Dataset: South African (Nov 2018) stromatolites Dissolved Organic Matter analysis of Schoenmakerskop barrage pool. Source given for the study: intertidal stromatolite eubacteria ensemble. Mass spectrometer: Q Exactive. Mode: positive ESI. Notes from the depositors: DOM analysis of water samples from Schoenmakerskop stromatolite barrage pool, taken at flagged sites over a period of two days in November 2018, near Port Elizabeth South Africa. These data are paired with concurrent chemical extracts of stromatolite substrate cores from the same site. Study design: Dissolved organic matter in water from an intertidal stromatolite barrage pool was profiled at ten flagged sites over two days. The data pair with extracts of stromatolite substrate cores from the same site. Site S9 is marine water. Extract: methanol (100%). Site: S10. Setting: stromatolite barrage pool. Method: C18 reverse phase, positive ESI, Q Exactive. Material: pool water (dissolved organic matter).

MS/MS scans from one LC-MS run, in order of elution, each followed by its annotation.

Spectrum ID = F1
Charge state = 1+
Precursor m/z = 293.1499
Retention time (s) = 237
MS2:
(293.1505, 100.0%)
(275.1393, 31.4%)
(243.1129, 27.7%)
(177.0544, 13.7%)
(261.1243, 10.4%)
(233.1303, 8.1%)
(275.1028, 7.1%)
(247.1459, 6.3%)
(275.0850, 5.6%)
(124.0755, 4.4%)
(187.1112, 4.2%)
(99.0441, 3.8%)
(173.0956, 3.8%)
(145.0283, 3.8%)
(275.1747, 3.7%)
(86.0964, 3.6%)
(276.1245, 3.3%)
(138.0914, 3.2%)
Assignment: Composition C15H21N2O4+; not identified further. (p = 0.95).
Ranked candidates for C15H20N2O4 [M+H]+: 26% Epiderstatin, CC1CC(C)C(O)=NC1=CC(=O)CC1CC(=O)N=C(O)C1 | 5% COC(O)C1(C)C(C#N)=C(N)OC2=C1C(=O)CC(C)(C)C2 | 69% other
Assigned peaks: 86.0964 C5H12N+ | 99.0441 C5H7O2+ | 124.0755 C7H10NO+ | 138.0914 C8H12NO+ | 145.0283 C9H5O2+ | 173.0956 C12H13O+ | 177.0544 C10H9O3+ | 187.1112 C13H15O+ | 243.1129 C14H15N2O2+ (CH6O2 lost) | 261.1243 C14H17N2O3+ (CH4O lost) | 275.1393 C15H19N2O3+ (H2O lost) | 293.1505 precursor

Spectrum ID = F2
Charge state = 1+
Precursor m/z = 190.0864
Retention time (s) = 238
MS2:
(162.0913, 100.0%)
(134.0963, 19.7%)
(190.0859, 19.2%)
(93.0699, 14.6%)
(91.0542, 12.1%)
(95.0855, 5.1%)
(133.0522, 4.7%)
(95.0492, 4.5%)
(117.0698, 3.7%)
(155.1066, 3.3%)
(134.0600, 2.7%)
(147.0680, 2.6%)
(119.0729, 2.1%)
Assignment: Composition C11H12NO2+; not identified further. (p = 1.00).
Assigned peaks: 91.0542 C7H7+ (C4H5NO2 lost) | 93.0699 C7H9+ (C4H3NO2 lost) | 95.0492 C6H7O+ (C5H5NO lost) | 134.0963 C9H12N+ (C2O2 lost) | 162.0913 C10H12NO+ (CO lost) | 190.0859 precursor

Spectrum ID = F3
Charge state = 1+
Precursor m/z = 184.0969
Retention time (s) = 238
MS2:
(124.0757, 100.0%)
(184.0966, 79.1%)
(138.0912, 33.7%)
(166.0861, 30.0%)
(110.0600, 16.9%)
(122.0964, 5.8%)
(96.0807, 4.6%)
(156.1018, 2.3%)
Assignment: Ion C9H14NO3+, likely [M+H]+ of C9H13NO3; structure open. (p = 0.91).
Ranked candidates for C9H13NO3 [M+H]+: 7% CC1(C)OC(=O)C2C(=O)NCCC21 | 4% O=C(O)CC12CCCN1C(=O)CC2 (in silico) | 89% other
Assigned peaks: 96.0807 C6H10N+ (C3H4O3 lost) | 110.0600 C6H8NO+ (C3H6O2 lost) | 122.0964 C8H12N+ (CH2O3 lost) | 124.0757 C7H10NO+ (C2H4O2 lost) | 138.0912 C8H12NO+ (CH2O2 lost) | 166.0861 C9H12NO2+ (H2O lost) | 184.0966 precursor
